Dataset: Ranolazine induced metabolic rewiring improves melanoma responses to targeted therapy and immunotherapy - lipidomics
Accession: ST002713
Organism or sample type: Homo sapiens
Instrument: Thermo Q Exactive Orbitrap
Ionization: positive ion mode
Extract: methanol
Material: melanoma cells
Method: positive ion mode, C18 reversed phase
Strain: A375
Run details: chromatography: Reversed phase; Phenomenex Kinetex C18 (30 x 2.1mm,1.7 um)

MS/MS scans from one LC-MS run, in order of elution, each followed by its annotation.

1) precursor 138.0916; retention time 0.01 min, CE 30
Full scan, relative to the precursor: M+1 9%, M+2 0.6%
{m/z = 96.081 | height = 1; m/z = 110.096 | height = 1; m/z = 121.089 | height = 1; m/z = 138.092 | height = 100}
The ion is C8H12NO+. Confidence 0.98.
Chance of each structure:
1-hydroxy-3,4,5-trimethylpyridin-1-ium, Cc1c[n+](O)cc(C)c1C as [M]+, p=0.05
N-(2,6-dimethylphenyl)hydroxylamine, Cc1cccc(C)c1NO as [M+H]+, p=0.05
1-hydroxy-2,4,6-trimethylpyridin-1-ium, Cc1cc(C)[n+](O)c(C)c1 as [M]+, p=0.04
none of these, p=0.86
Peak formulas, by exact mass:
96.081: C6H10N+ (C2H2O lost)
110.096: C7H12N+ (CO lost)
121.089: C8H11N+•
138.092: C8H12NO+ precursor

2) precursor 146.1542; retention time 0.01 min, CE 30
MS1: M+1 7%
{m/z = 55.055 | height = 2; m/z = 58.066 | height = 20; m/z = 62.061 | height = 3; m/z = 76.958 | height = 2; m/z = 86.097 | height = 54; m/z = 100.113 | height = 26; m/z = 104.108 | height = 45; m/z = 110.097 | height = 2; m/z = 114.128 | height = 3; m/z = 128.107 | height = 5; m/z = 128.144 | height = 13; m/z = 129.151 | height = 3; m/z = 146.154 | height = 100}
C8H20NO+; most likely C8H19NO as [M+H]+. No structure assigned. Class: Organonitrogen compounds. Confidence 0.90.
Chance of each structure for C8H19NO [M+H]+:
N-ethyl-N-propylpropan-1-amine oxide, CCC[N+]([O-])(CC)CCC, p=0.31
CCCC[N+](C)([O-])CCC (in silico), p=0.06
none of these, p=0.63
Peak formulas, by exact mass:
58.066: C3H8N+ (C5H12O lost)
62.061: C2H8NO+ (C6H12 lost)
86.097: C5H12N+ (C3H8O lost)
100.113: C6H14N+ (C2H6O lost)
104.108: C5H14NO+ (C3H6 lost)
114.128: C7H16N+ (CH4O lost)
128.144: C8H18N+ (H2O lost)
146.154: C8H20NO+ precursor

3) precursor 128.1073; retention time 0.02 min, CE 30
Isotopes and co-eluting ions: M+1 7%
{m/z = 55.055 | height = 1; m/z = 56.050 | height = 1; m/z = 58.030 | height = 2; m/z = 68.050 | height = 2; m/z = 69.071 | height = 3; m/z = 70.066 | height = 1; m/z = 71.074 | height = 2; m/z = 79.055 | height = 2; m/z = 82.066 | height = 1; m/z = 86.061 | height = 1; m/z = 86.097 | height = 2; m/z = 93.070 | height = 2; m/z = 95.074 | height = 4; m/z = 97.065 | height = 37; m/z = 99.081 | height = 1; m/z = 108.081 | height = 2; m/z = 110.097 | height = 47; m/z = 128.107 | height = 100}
C7H14NO+; most likely C7H13NO as [M+H]+. No structure assigned. Confidence 0.91.
Chance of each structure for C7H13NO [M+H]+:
5-methyliminohexan-2-one, CN=C(C)CCC(C)=O, p=0.21
none of these, p=0.79
Peak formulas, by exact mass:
69.071: C5H9+ (C2H5NO lost)
86.097: C5H12N+ (C2H2O lost)
97.065: C6H9O+ (CH5N lost)
110.097: C7H12N+ (H2O lost)
128.107: C7H14NO+ precursor

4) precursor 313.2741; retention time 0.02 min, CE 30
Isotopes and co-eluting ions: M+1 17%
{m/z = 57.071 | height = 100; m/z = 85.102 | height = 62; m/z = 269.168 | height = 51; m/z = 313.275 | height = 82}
The ion is C19H37O3+. Confidence 1.00.
Peak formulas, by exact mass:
57.071: C4H9+
85.102: C6H13+
313.275: C19H37O3+ precursor

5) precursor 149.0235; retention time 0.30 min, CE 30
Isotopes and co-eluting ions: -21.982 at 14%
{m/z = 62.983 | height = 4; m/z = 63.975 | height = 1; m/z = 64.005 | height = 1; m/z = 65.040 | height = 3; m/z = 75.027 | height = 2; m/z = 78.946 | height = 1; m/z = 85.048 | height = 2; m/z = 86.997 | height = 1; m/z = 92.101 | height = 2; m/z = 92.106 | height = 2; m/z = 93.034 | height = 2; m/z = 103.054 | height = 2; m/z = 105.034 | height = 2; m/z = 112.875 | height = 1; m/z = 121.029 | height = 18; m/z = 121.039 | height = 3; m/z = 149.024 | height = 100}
The ion is C8H5O3+. Confidence 0.99.
Peak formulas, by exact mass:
65.040: C5H5+ (C3O3 lost)
93.034: C6H5O+ (C2O2 lost)
105.034: C7H5O+ (CO2 lost)
121.029: C7H5O2+ (CO lost)
149.024: C8H5O3+ precursor

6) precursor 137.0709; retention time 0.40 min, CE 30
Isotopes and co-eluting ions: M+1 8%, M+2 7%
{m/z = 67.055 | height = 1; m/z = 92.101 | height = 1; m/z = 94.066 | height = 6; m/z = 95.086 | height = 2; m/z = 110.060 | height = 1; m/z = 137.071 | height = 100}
The ion is C7H9N2O+. Confidence 1.00.
Peak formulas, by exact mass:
67.055: C5H7+ (C2H2N2O lost)
94.066: C6H8N+ (HNCO lost)
110.060: C6H8NO+ (HCN lost)
137.071: C7H9N2O+ precursor

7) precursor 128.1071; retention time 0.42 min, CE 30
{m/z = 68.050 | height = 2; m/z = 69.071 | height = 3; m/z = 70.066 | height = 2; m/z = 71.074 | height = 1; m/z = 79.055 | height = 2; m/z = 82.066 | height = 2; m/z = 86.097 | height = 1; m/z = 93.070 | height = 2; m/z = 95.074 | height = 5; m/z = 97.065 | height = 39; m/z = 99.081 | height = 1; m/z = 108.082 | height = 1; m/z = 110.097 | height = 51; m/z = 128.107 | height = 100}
C7H14NO+; most likely C7H13NO as [M+H]+. No structure assigned. Confidence 0.91.
Chance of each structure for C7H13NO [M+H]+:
5-methyliminohexan-2-one, CN=C(C)CCC(C)=O, p=0.21
none of these, p=0.79
Peak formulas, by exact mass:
69.071: C5H9+ (C2H5NO lost)
97.065: C6H9O+ (CH5N lost)
110.097: C7H12N+ (H2O lost)
128.107: C7H14NO+ precursor

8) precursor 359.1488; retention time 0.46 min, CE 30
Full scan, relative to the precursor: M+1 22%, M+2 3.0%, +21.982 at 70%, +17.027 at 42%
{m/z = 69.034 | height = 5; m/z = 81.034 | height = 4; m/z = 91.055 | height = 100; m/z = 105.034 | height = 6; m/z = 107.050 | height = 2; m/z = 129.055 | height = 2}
C20H23O6+; most likely C20H22O6 as [M+H]+. No structure assigned. Confidence 0.87.
Chance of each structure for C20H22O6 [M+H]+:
OCC(O)C1OC(c2ccccc2)OC2COC(c3ccccc3)OC21, p=0.30
OC1COC(c2ccccc2)OC2COC(c3ccccc3)OC2C1O, p=0.04
OCC1OC(c2ccccc2)OC2C(CO)OC(c3ccccc3)OC12, p=0.03
OCC1OC(c2ccccc2)OC1C1OC(c2ccccc2)OC1CO, p=0.03
OCC1OC(c2ccccc2)OC(C2COC(c3ccccc3)O2)C1O, p=0.03
none of these, p=0.57
Peak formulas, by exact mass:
69.034: C4H5O+
91.055: C7H7+
105.034: C7H5O+

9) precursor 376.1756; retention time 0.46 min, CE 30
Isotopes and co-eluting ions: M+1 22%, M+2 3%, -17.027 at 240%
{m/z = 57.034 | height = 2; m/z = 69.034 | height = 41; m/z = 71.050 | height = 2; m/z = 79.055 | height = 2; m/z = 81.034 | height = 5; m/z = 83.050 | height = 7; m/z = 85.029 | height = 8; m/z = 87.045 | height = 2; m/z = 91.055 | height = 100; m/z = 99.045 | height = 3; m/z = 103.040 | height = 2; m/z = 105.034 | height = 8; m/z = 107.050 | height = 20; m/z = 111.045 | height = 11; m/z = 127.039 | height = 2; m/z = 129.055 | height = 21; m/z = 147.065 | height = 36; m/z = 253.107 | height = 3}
C20H26NO6+; most likely C20H22O6 as [M+NH4]+. No structure assigned. Confidence 1.00.
Chance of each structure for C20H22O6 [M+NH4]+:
OCC(O)C1OC(c2ccccc2)OC2COC(c3ccccc3)OC21, p=0.15
OCC1OC(c2ccccc2)OC2C(CO)OC(c3ccccc3)OC12, p=0.09
OCC1OC(c2ccccc2)OCC(O)C2OC(c3ccccc3)OC12, p=0.06
OC1COC(c2ccccc2)OCC2OC(c3ccccc3)OC2C1O, p=0.05
OC1COC(c2ccccc2)OC(C2COC(c3ccccc3)O2)C1O, p=0.05
none of these, p=0.60
Peak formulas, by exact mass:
69.034: C4H5O+
81.034: C5H5O+
83.050: C5H7O+
85.029: C4H5O2+
91.055: C7H7+
105.034: C7H5O+
107.050: C7H7O+
111.045: C6H7O2+
129.055: C6H9O3+
147.065: C6H11O4+

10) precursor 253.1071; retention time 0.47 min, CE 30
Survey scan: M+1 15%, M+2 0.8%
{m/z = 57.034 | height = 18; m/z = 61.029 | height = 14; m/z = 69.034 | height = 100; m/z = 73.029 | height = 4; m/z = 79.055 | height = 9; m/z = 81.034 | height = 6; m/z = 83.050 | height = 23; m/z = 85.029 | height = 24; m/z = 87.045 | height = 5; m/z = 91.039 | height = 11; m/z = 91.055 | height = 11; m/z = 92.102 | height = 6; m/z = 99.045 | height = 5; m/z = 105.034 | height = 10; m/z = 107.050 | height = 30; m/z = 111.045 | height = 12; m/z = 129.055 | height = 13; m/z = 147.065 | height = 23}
C13H17O5+; most likely C13H16O5 as [M+H]+. No structure assigned. Confidence 0.86.
Chance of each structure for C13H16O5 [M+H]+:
OC1COC2COC(c3ccccc3)OC2C1O, p=0.34
OCC(O)C1OC(c2ccccc2)OC2COC21, p=0.05
none of these, p=0.61
Peak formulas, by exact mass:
57.034: C3H5O+
61.029: C2H5O2+
69.034: C4H5O+
79.055: C6H7+
81.034: C5H5O+
83.050: C5H7O+
85.029: C4H5O2+
87.045: C4H7O2+
91.039: C3H7O3+
91.055: C7H7+
99.045: C5H7O2+
105.034: C7H5O+
107.050: C7H7O+
111.045: C6H7O2+
129.055: C6H9O3+
147.065: C6H11O4+

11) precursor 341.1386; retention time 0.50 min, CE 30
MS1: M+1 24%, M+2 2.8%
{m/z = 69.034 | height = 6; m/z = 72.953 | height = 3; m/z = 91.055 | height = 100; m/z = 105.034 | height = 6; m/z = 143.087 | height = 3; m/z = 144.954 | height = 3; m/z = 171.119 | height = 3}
The ion is C20H21O5+. Confidence 1.00.
Peak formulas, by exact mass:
69.034: C4H5O+
91.055: C7H7+
105.034: C7H5O+

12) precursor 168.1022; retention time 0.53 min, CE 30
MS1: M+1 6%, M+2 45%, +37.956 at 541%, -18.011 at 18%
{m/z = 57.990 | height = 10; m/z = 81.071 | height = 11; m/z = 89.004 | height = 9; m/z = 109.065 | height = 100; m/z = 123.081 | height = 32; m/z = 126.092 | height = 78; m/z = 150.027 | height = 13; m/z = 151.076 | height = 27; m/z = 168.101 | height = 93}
C9H14NO2+; most likely C9H13NO2 as [M+H]+. No structure assigned. Confidence 0.76.
Chance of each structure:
Azaspirodecanedione, O=C1CC2(CCCC2)CC(=O)N1 as [M+H]+, p=0.48
p-Tolyl acetate, CC(=O)Oc1ccc(C)cc1 as [M+NH4]+, p=0.12
o-Tolyl acetate, CC(=O)Oc1ccccc1C as [M+NH4]+, p=0.04
none of these, p=0.36
Peak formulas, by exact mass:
81.071: C6H9+ (C3H5NO2 lost)
109.065: C7H9O+ (C2H5NO lost)
123.081: C8H11O+ (CH3NO lost)
126.092: C7H12NO+ (C2H2O lost)
151.076: C9H11O2+ (NH3 lost)
168.101: C9H14NO2+ precursor
